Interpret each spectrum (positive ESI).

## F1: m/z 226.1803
[95.086,72] [C7H11+ loss of C6H13NO2], [97.101,51] [C7H13+ loss of C6H11NO2], [107.086,67] [C8H11+ loss of C5H13NO2], [121.101,56] [C9H13+ loss of C4H11NO2], [163.148,316] [C12H19+ loss of CH5NO2], [167.154,88], [173.132,85] [C13H17+ loss of 2 H2O + NH3], [180.175,569] [C12H22N+ loss of CH2O2], [181.159,172] [C12H21O+ loss of CH3NO], [194.115,321], [198.185,221] [C12H24NO+ loss of CO], [208.170,629] [C13H22NO+ loss of H2O], [209.153,71] [C13H21O2+ loss of NH3], [226.180,999] [precursor]
Assignment: Composition C13H24NO2+; not identified further. It comes off at 198 s.

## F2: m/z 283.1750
[97.101,23], [133.086,999] [C6H13O3+ (piece *CCOCCOCCO)], [151.097,21], [177.112,216] [C8H17O4+ (piece *CCOCCOCCOCCO)], [195.123,55] [C8H19O5+ (piece *OCCOCCOCCOCCO)], [239.149,60] [C10H23O6+ loss of C2H4O], [247.242,33], [248.246,41], [265.253,35], [266.256,45], [283.174,165] [precursor]
Assignment: Best structure, with high confidence: Hexaethylene glycol, OCCOCCOCCOCCOCCOCCO (C12H26O7, [M+H]+). Likely class: Organooxygen compounds. It comes off at 232 s.
Possible structures for C12H26O7 [M+H]+ (probability): Hexaethylene glycol, OCCOCCOCCOCCOCCOCCO (95%); none of these (5%)

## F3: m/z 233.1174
[111.044,65] [C6H7O2+ loss of C8H10O], [121.028,80] [C7H5O2+ loss of C7H12O], [135.081,68] [C9H11O+ loss of C5H6O2], [145.064,44] [C10H9O+ loss of C4H8O2], [146.060,219], [149.060,999] [C9H9O2+ loss of C5H8O], [159.081,64] [C11H11O+ loss of C3H6O2], [175.076,66] [C11H11O2+ loss of C3H6O], [177.091,64] [C11H13O2+ loss of C3H4O], [187.112,109] [C13H15O+ loss of CH2O2], [191.107,128] [C12H15O2+ loss of C2H2O], [205.122,802] [C13H17O2+ loss of CO], [215.142,44], [233.118,599] [precursor]
Assignment: Composition C14H17O3+; not identified further. Likely class: Organooxygen compounds. It comes off at 269 s.

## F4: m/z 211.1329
[107.085,76] [C8H11+ loss of C4H8O3], [109.101,70] [C8H13+ loss of C4H6O3], [119.060,73], [123.080,76] [C8H11O+ loss of C4H8O2], [137.096,118] [C9H13O+ loss of C3H6O2], [147.117,188] [C11H15+ loss of CH2O2 + H2O], [151.112,681] [C10H15O+ loss of C2H4O2], [153.091,119] [C9H13O2+ loss of C3H6O], [165.127,166] [C11H17O+ loss of CH2O2], [167.104,60], [175.113,91] [C12H15O+ loss of 2 H2O], [193.122,419] [C12H17O2+ loss of H2O], [194.117,238], [211.132,999] [precursor]
Assignment: Likely formula C12H18O3 ([M+H]+, ion C12H19O3+). It comes off at 288 s.
Possible structures for C12H18O3 [M+H]+ (probability): Jasmonic acid, CCC=CCC1C(=O)CCC1CC(=O)O (23%); 9-ethyl-6,12-dioxatricyclo[7.2.1.01,7]dodecan-5-one, CCC12CCC3(CCCC(=O)OC3C1)O2 (9%); 4a,7,7-trimethyl-4,6,8,8a-tetrahydro-3H-chromene-2,5-dione, CC1(C)CC(=O)C2(C)CCC(=O)OC2C1 (4%); 2,5'-dimethyl-5'-vinylhexahydro-2,2'-bifuran-5(2h)-one, C=CC1(C)CCC(C2(C)CCC(=O)O2)O1 (3%); none of these (61%)

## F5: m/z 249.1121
[99.044,47] [C5H7O2+ loss of C9H10O2], [121.028,69] [C7H5O2+ loss of C7H12O2], [149.060,999] [C9H9O2+ loss of C5H8O2], [175.075,155] [C11H11O2+ loss of C3H6O2], [175.112,90] [C12H15O+ loss of C2H2O3], [189.091,200] [C12H13O2+ loss of C2H4O2], [203.107,148] [C13H15O2+ loss of CH2O2], [221.117,130] [C13H17O3+ loss of CO], [231.102,52] [C14H15O3+ loss of H2O], [249.112,177] [precursor]
Assignment: Composition C14H17O4+; not identified further. It comes off at 343 s.

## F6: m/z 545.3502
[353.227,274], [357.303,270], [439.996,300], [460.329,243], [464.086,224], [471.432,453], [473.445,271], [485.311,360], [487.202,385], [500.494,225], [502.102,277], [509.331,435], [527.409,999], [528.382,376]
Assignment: Not annotated. It comes off at 348 s.

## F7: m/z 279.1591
[95.085,134] [C7H11+ loss of C9H12O4], [109.101,168] [C8H13+ loss of C8H10O4], [121.101,110] [C9H13+ loss of C7H10O4], [135.080,98] [C9H11O+ loss of C7H12O3], [135.117,85] [C10H15+ loss of C6H8O4], [149.023,262] [C8H5O3+ loss of C8H18O], [149.060,999] [C9H9O2+ loss of C7H14O2], [163.076,95] [C10H11O2+ loss of C6H12O2], [181.085,102] [C10H13O3+ loss of C6H10O], [201.047,121], [261.147,139], [261.221,97], [262.224,133], [279.157,558] [precursor]
Assignment: Composition C16H23O4+; not identified further. It comes off at 350 s.

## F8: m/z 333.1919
[249.135,102] [C12H17N4O2+ loss of C5H8O], [259.119,129] [C13H15N4O2+ loss of C4H10O], [277.130,18], [315.181,526] [C17H23N4O2+ loss of H2O], [333.192,999] [precursor]
Assignment: Likely formula C17H24N4O3 ([M+H]+, ion C17H25N4O3+). It comes off at 370 s.
Possible structures for C17H24N4O3 [M+H]+ (probability): CN(C)c1cc2c(cc1NC(=O)C(C)(C)C)n(C)c(=O)c(=O)n2C (13%); CC(C)c1cnc2c(c1NC(=O)C(C)(C)C)c(=O)n(C)c(=O)n2C (7%); CCCc1cnc2c(c1NC(=O)C(C)(C)C)c(=O)n(C)c(=O)n2C (5%); none of these (75%)

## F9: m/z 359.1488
[91.054,999] [C7H7+], [105.034,83] [C7H5O+], [116.053,142], [128.954,135], [164.915,54], [239.127,71] [C13H19O4+ loss of C7H4O2], [303.854,68], [327.961,60]
Assignment: Composition C20H23O6+; not identified further. It comes off at 379 s.

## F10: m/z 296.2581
[95.085,229] [C7H11+], [109.101,229] [C8H13+ loss of C10H21NO2], [121.101,155] [C9H13+ loss of C9H21NO2], [123.117,118] [C9H15+ loss of C9H19NO2], [127.112,152] [C8H15O+ loss of C10H19NO], [135.117,240] [C10H15+ loss of C8H19NO2], [149.133,155] [C11H17+ loss of C7H17NO2], [153.127,128] [C10H17O+ loss of C8H17NO], [167.143,103] [C11H19O+ loss of C7H15NO], [233.226,258] [C17H29+ loss of CH5NO2], [243.211,201] [C18H27+ loss of 2 H2O + NH3], [261.221,321] [C18H29O+ loss of H2O + NH3], [279.232,999] [C18H31O2+ loss of NH3], [296.258,199] [precursor]
Assignment: Composition C18H34NO2+; not identified further. It comes off at 397 s.

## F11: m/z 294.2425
[113.096,25], [165.127,56] [C11H17O+ loss of C7H15NO], [168.138,36], [179.143,63] [C12H19O+ loss of C6H13NO], [182.154,28], [209.127,38], [210.113,27], [210.132,65], [241.195,27], [249.222,27], [259.206,56] [C18H27O+ loss of H2O + NH3], [276.233,40] [C18H30NO+ loss of H2O], [277.216,999] [C18H29O2+ loss of NH3], [294.242,875] [precursor]
Assignment: Composition C18H32NO2+; not identified further. It comes off at 472 s.

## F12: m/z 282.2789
[95.085,101] [C7H11+ loss of C11H25NO], [97.101,175] [C7H13+ loss of C11H23NO], [100.076,72] [C5H10NO+ loss of C13H26], [109.101,99] [C8H13+ loss of C10H23NO], [111.117,117] [C8H15+ loss of C10H21NO], [114.091,140] [C6H12NO+ loss of C12H24], [121.101,99] [C9H13+ loss of C9H23NO], [128.107,100] [C7H14NO+ loss of C11H22], [135.117,152] [C10H15+ loss of C8H21NO], [149.133,114] [C11H17+ loss of C7H19NO], [163.148,86], [247.242,392] [C18H31+ loss of H2O + NH3], [265.253,330] [C18H33O+ loss of NH3], [282.279,999] [precursor]
Assignment: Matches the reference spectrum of FA 18:1 amide: C18H35NO, ion [M+H]+. The chain is known only by its carbons and double bonds. Class: fatty acid amide. It comes off at 497 s.

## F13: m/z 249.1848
[109.101,72] [C8H13+ loss of C8H12O2], [127.075,33] [C7H11O2+ loss of C9H14], [135.080,288] [C9H11O+ loss of C7H14O], [147.081,41] [C10H11O+ loss of C6H14O], [149.096,124] [C10H13O+ loss of C6H12O], [151.075,141] [C9H11O2+ loss of C7H14], [163.112,49] [C11H15O+ loss of C5H10O], [165.091,33] [C10H13O2+ loss of C6H12], [175.112,221] [C12H15O+ loss of C4H10O], [179.107,41] [C11H15O2+ loss of C5H10], [189.128,40] [C13H17O+ loss of C3H8O], [193.122,119] [C12H17O2+ loss of C4H8], [231.174,90] [C16H23O+ loss of H2O], [249.185,999] [precursor]
Assignment: Composition C16H25O2+; not identified further. It comes off at 522 s.

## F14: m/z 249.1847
[109.101,64] [C8H13+ loss of C8H12O2], [135.080,170] [C9H11O+ loss of C7H14O], [147.081,44] [C10H11O+ loss of C6H14O], [149.096,100] [C10H13O+ loss of C6H12O], [151.075,184] [C9H11O2+ loss of C7H14], [161.096,63] [C11H13O+ loss of C5H12O], [165.091,49] [C10H13O2+ loss of C6H12], [175.112,116] [C12H15O+ loss of C4H10O], [177.128,43] [C12H17O+ loss of C4H8O], [179.107,280] [C11H15O2+ loss of C5H10], [189.128,39] [C13H17O+ loss of C3H8O], [193.123,39] [C12H17O2+ loss of C4H8], [231.174,126] [C16H23O+ loss of H2O], [249.185,999] [precursor]
Assignment: Likely formula C16H24O2 ([M+H]+, ion C16H25O2+). It comes off at 583 s.

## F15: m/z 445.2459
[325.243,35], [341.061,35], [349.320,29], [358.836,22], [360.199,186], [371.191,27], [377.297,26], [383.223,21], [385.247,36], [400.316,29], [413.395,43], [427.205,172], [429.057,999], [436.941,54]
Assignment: No annotation. It comes off at 598 s.

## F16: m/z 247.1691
[135.081,69] [C9H11O+ loss of C7H12O], [147.081,64] [C10H11O+ loss of C6H12O], [149.060,61] [C9H9O2+ loss of C7H14], [161.096,58] [C11H13O+ loss of C5H10O], [163.075,53] [C10H11O2+ loss of C6H12], [163.112,118] [C11H15O+ loss of C5H8O], [175.112,61] [C12H15O+ loss of C4H8O], [189.127,114] [C13H17O+ loss of C3H6O], [191.107,412] [C12H15O2+ loss of C4H8], [191.143,62] [C13H19O+ loss of C3H4O], [201.127,76] [C14H17O+ loss of C2H6O], [219.174,72] [C15H23O+ loss of CO], [229.159,125] [C16H21O+ loss of H2O], [247.169,999] [precursor]
Assignment: Likely formula C16H22O2 ([M+H]+, ion C16H23O2+). It comes off at 617 s.

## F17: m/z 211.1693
[91.054,248] [C7H7+ loss of C6H16O2], [95.085,68] [C7H11+ loss of C6H12O2], [97.101,37] [C7H13+ loss of C6H10O2], [105.070,40] [C8H9+ loss of C5H14O2], [109.101,93] [C8H13+ loss of C5H10O2], [123.080,99] [C8H11O+ loss of C5H12O], [123.117,45] [C9H15+ loss of C4H8O2], [127.075,56] [C7H11O2+ loss of C6H12], [137.096,34] [C9H13O+ loss of C4H10O], [141.091,93] [C8H13O2+ loss of C5H10], [155.107,25] [C9H15O2+ loss of C4H8], [165.164,156] [C12H21+ loss of CH2O2], [193.101,23], [211.169,999] [precursor]
Assignment: Likely formula C13H22O2 ([M+H]+, ion C13H23O2+). It comes off at 626 s.
Possible structures for C13H22O2 [M+H]+ (probability): 2-heptyl-3,4-dimethyl-2H-furan-5-one, CCCCCCCC1OC(=O)C(C)=C1C (18%); 5-methyl-3-(5-methylheptyl)furan-2(5H)-one, CCC(C)CCCCC1=CC(C)OC1=O (7%); none of these (75%)

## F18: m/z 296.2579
[95.085,214] [C7H11+], [107.085,72] [C8H11+ loss of C10H23NO2], [109.101,163] [C8H13+ loss of C10H21NO2], [121.101,272] [C9H13+ loss of C9H21NO2], [123.117,95] [C9H15+ loss of C9H19NO2], [135.117,218] [C10H15+ loss of C8H19NO2], [147.117,112] [C11H15+ loss of C7H19NO2], [149.132,124] [C11H17+ loss of C7H17NO2], [161.132,171] [C12H17+ loss of C6H17NO2], [233.226,99] [C17H29+ loss of CH5NO2], [243.211,179] [C18H27+ loss of 2 H2O + NH3], [261.221,542] [C18H29O+ loss of H2O + NH3], [279.232,999] [C18H31O2+ loss of NH3], [296.258,172] [precursor]
Assignment: Composition C18H34NO2+; not identified further. It comes off at 631 s.

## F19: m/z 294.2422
[95.085,89] [C7H11+ loss of C11H21NO2], [99.080,199] [C6H11O+ loss of C12H21NO], [121.101,157] [C9H13+ loss of C9H19NO2], [135.117,223] [C10H15+ loss of C8H17NO2], [151.112,181] [C10H15O+ loss of C8H17NO], [161.133,236] [C12H17+ loss of C6H15NO2], [163.112,140] [C11H15O+ loss of C7H17NO], [175.148,94] [C13H19+ loss of C5H13NO2], [179.143,760] [C12H19O+ loss of C6H13NO], [196.170,288] [C12H22NO+ loss of C6H10O], [241.195,135] [C18H25+ loss of 2 H2O + NH3], [259.206,274] [C18H27O+ loss of H2O + NH3], [277.216,999] [C18H29O2+ loss of NH3], [294.241,892] [precursor]
Assignment: Composition C18H32NO2+; not identified further. It comes off at 633 s.

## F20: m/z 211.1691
[91.054,21] [C7H7+ loss of C6H16O2], [95.085,55] [C7H11+ loss of C6H12O2], [97.101,34] [C7H13+ loss of C6H10O2], [109.065,36] [C7H9O+ loss of C6H14O], [109.101,128] [C8H13+ loss of C5H10O2], [111.117,17] [C8H15+ loss of C5H8O2], [123.081,40] [C8H11O+ loss of C5H12O], [123.117,65] [C9H15+ loss of C4H8O2], [127.075,190] [C7H11O2+ loss of C6H12], [137.096,24] [C9H13O+ loss of C4H10O], [141.091,33] [C8H13O2+ loss of C5H10], [165.164,167] [C12H21+ loss of CH2O2], [193.158,23] [C13H21O+ loss of H2O], [211.169,999] [precursor]
Assignment: Likely formula C13H22O2 ([M+H]+, ion C13H23O2+). It comes off at 687 s.
Possible structures for C13H22O2 [M+H]+ (probability): 2-heptyl-3,4-dimethyl-2H-furan-5-one, CCCCCCCC1OC(=O)C(C)=C1C (17%); 5-methyl-3-(5-methylheptyl)furan-2(5H)-one, CCC(C)CCCCC1=CC(C)OC1=O (4%); 3-nonylideneoxolan-2-one, CCCCCCCCC=C1CCOC1=O (3%); none of these (76%)

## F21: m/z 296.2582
[95.085,108] [C7H11+], [109.101,110] [C8H13+ loss of C10H21NO2], [121.101,90] [C9H13+ loss of C9H21NO2], [123.117,69] [C9H15+ loss of C9H19NO2], [135.117,91] [C10H15+ loss of C8H19NO2], [147.117,68] [C11H15+ loss of C7H19NO2], [149.133,44] [C11H17+ loss of C7H17NO2], [161.132,63] [C12H17+ loss of C6H17NO2], [189.164,49], [233.227,42] [C17H29+ loss of CH5NO2], [243.211,176] [C18H27+ loss of 2 H2O + NH3], [261.222,330] [C18H29O+ loss of H2O + NH3], [279.232,999] [C18H31O2+ loss of NH3], [296.259,221] [precursor]
Assignment: Composition C18H34NO2+; not identified further. It comes off at 688 s.

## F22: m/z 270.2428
[95.085,495] [C7H11+ loss of C9H21NO2], [97.101,159] [C7H13+ loss of C9H19NO2], [109.101,531] [C8H13+ loss of C8H19NO2], [111.117,191] [C8H15+ loss of C8H17NO2], [123.117,464] [C9H15+ loss of C7H17NO2], [125.133,134] [C9H17+ loss of C7H15NO2], [137.133,304] [C10H17+ loss of C6H15NO2], [141.127,411] [C9H17O+ loss of C7H15NO], [151.148,196] [C11H19+ loss of C5H13NO2], [207.211,711] [C15H27+ loss of CH5NO2], [217.195,835] [C16H25+ loss of 2 H2O + NH3], [235.206,737] [C16H27O+ loss of H2O + NH3], [253.216,526] [C16H29O2+ loss of NH3], [270.243,999] [precursor]
Assignment: Composition C16H32NO2+; not identified further. It comes off at 731 s.

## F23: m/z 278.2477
[95.085,67] [C7H11+ loss of C11H21NO], [109.101,63] [C8H13+ loss of C10H19NO], [123.117,56] [C9H15+ loss of C9H17NO], [135.117,49] [C10H15+ loss of C8H17NO], [137.133,59] [C10H17+ loss of C8H15NO], [149.132,58] [C11H17+ loss of C7H15NO], [151.148,38] [C11H19+ loss of C7H13NO], [163.148,86] [C12H19+ loss of C6H13NO], [173.133,37], [177.164,75] [C13H21+ loss of C5H11NO], [233.226,36] [C17H29+ loss of CH3NO], [243.211,278] [C18H27+ loss of H2O + NH3], [261.221,647] [C18H29O+ loss of NH3], [278.248,999] [precursor]
Assignment: Composition C18H32NO+; not identified further. It comes off at 738 s.

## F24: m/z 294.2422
[147.117,56] [C11H15+ loss of C7H17NO2], [149.132,60] [C11H17+ loss of C7H15NO2], [151.112,89] [C10H15O+ loss of C8H17NO], [152.107,81] [C9H14NO+ loss of C9H18O], [161.133,79] [C12H17+ loss of C6H15NO2], [170.118,280] [C9H16NO2+ loss of C9H16], [231.211,131] [C17H27+ loss of CH5NO2], [238.144,108], [241.195,56] [C18H25+ loss of 2 H2O + NH3], [249.221,75] [C17H29O+ loss of CH3NO], [259.206,177] [C18H27O+ loss of H2O + NH3], [276.231,63] [C18H30NO+ loss of H2O], [277.216,999] [C18H29O2+ loss of NH3], [294.241,704] [precursor]
Assignment: Composition C18H32NO2+; not identified further. It comes off at 758 s.

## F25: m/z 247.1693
[125.096,31] [C8H13O+ loss of C8H10O], [135.081,60] [C9H11O+ loss of C7H12O], [135.117,28], [149.060,59] [C9H9O2+ loss of C7H14], [149.096,46] [C10H13O+ loss of C6H10O], [163.075,134] [C10H11O2+ loss of C6H12], [163.112,80] [C11H15O+ loss of C5H8O], [173.096,34] [C12H13O+ loss of C4H10O], [177.091,307] [C11H13O2+ loss of C5H10], [191.107,722] [C12H15O2+ loss of C4H8], [201.127,74] [C14H17O+ loss of C2H6O], [206.977,53], [229.159,157] [C16H21O+ loss of H2O], [247.169,999] [precursor]
Assignment: Composition C16H23O2+; not identified further. It comes off at 760 s.
Possible structures for C16H22O2 [M+H]+ (probability): 3-(4-ethoxyphenyl)-2,2-diethylcyclobutan-1-one, CCOc1ccc(C2CC(=O)C2(CC)CC)cc1 (10%); none of these (90%)

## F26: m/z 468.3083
[104.107,423] [C5H14NO+], [184.074,999] [C5H15NO4P+], [258.111,27], [285.243,40], [450.299,101] [C22H45NO6P+ loss of H2O], [468.309,236] [precursor]
Assignment: LPC 14:0, C22H46NO7P, [M+H]+; lysophosphatidylcholine by its class-specific fragments. The spectrum gives chain length, not branching or attachment site. It comes off at 825 s.

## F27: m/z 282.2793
[95.085,70] [C7H11+ loss of C11H25NO], [97.101,135] [C7H13+ loss of C11H23NO], [109.101,75] [C8H13+ loss of C10H23NO], [111.117,94] [C8H15+ loss of C10H21NO], [114.091,99] [C6H12NO+ loss of C12H24], [121.101,71] [C9H13+ loss of C9H23NO], [128.107,94] [C7H14NO+ loss of C11H22], [135.117,111] [C10H15+ loss of C8H21NO], [142.123,58] [C8H16NO+ loss of C10H20], [149.133,104] [C11H17+ loss of C7H19NO], [163.148,66], [247.242,339] [C18H31+ loss of H2O + NH3], [265.253,303] [C18H33O+ loss of NH3], [282.279,999] [precursor]
Assignment: [M+H]+ of FA 18:1 amide, C18H35NO; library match, given at the level the spectrum supports. The chain is known only by its carbons and double bonds. It comes off at 854 s.

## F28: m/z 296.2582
[95.085,290] [C7H11+], [107.086,179] [C8H11+ loss of C10H23NO2], [109.101,248] [C8H13+ loss of C10H21NO2], [121.101,406] [C9H13+ loss of C9H21NO2], [127.112,215] [C8H15O+ loss of C10H19NO], [135.117,456] [C10H15+ loss of C8H19NO2], [137.133,159] [C10H17+ loss of C8H17NO2], [149.133,283] [C11H17+ loss of C7H17NO2], [167.143,335] [C11H19O+ loss of C7H15NO], [233.227,999] [C17H29+ loss of CH5NO2], [243.211,335] [C18H27+ loss of 2 H2O + NH3], [261.222,588] [C18H29O+ loss of H2O + NH3], [279.232,875] [C18H31O2+ loss of NH3], [296.259,290] [precursor]
Assignment: Composition C18H34NO2+; not identified further. It comes off at 877 s.

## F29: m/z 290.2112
[95.085,43] [C7H11+ loss of C11H17NO2], [108.044,82] [C6H6NO+ loss of C12H22O], [109.101,29] [C8H13+ loss of C10H15NO2], [119.086,62] [C9H11+ loss of C9H17NO2], [137.096,26] [C9H13O+ loss of C9H15NO], [178.123,185] [C11H16NO+ loss of C7H12O], [188.107,30] [C12H14NO+ loss of C6H14O], [192.138,45] [C12H18NO+ loss of C6H10O], [194.118,120] [C11H16NO2+ loss of C7H12], [208.133,55] [C12H18NO2+ loss of C6H10], [262.217,350] [C17H28NO+ loss of CO], [272.200,32] [C18H26NO+ loss of H2O], [273.186,28] [C18H25O2+ loss of NH3], [290.212,999] [precursor]
Assignment: Composition C18H28NO2+; not identified further. It comes off at 900 s.

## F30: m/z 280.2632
[95.085,175] [C7H11+ loss of C11H23NO], [109.101,168] [C8H13+ loss of C10H21NO], [121.101,90] [C9H13+ loss of C9H21NO], [123.117,117] [C9H15+ loss of C9H19NO], [133.101,88] [C10H13+ loss of C8H21NO], [135.117,87] [C10H15+ loss of C8H19NO], [147.117,86] [C11H15+ loss of C7H19NO], [149.133,90] [C11H17+ loss of C7H17NO], [161.133,91], [163.148,85] [C12H19+ loss of C6H15NO], [165.164,96] [C12H21+ loss of C6H13NO], [245.227,613] [C18H29+ loss of H2O + NH3], [263.237,735] [C18H31O+ loss of NH3], [280.264,999] [precursor]
Assignment: Composition C18H34NO+; not identified further. It comes off at 953 s.

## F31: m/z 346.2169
[91.054,238] [C7H7+], [105.070,69] [C8H9+], [117.070,120] [C9H9+], [128.954,69], [129.070,266] [C10H9+], [131.085,834] [C10H11+], [133.888,50], [164.921,63], [167.085,58] [C13H11+ loss of C11H17NO], [181.101,118] [C14H13+ loss of C10H15NO], [194.057,52], [207.117,999] [C16H15+ loss of C8H13NO], [233.133,126] [C18H17+ loss of C6H11NO], [311.180,88] [C24H23+ loss of H2O + NH3]
Assignment: Tentative composition C24H28NO+. It comes off at 985 s.

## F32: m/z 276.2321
[91.054,127] [C7H7+ loss of C11H23NO], [95.085,27] [C7H11+ loss of C11H19NO], [105.070,64] [C8H9+ loss of C10H21NO], [117.070,88] [C9H9+ loss of C9H21NO], [119.085,33] [C9H11+ loss of C9H19NO], [131.086,173] [C10H11+ loss of C8H19NO], [145.101,70] [C11H13+ loss of C7H17NO], [157.101,44], [159.117,94] [C12H15+ loss of C6H15NO], [163.148,26] [C12H19+ loss of C6H11NO], [171.117,71], [241.195,53] [C18H25+ loss of H2O + NH3], [259.206,226] [C18H27O+ loss of NH3], [276.232,999] [precursor]
Assignment: Composition C18H30NO+; not identified further. It comes off at 994 s.

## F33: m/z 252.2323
[95.085,100] [C7H11+ loss of C9H19NO], [109.101,93] [C8H13+ loss of C8H17NO], [121.101,64] [C9H13+ loss of C7H17NO], [123.117,96] [C9H15+ loss of C7H15NO], [133.101,61] [C10H13+ loss of C6H17NO], [135.117,71] [C10H15+ loss of C6H15NO], [137.133,109] [C10H17+ loss of C6H13NO], [147.117,68], [151.148,92] [C11H19+ loss of C5H11NO], [161.133,67], [193.195,61] [C14H25+ loss of C2H5NO], [217.195,570] [C16H25+ loss of H2O + NH3], [235.206,689] [C16H27O+ loss of NH3], [252.232,999] [precursor]
Assignment: Composition C16H30NO+; not identified further. Likely class: Fatty Acyls. It comes off at 1002 s.

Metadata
Sample origin: Homo sapiens
MS platform: LTQ Orbitrap Velos
Time: 3 hours
Material: Calu-3 2B4 cells
Treatment: MERS-CoV expressing RFP infection
Method: lipidomics, positive mode
Project: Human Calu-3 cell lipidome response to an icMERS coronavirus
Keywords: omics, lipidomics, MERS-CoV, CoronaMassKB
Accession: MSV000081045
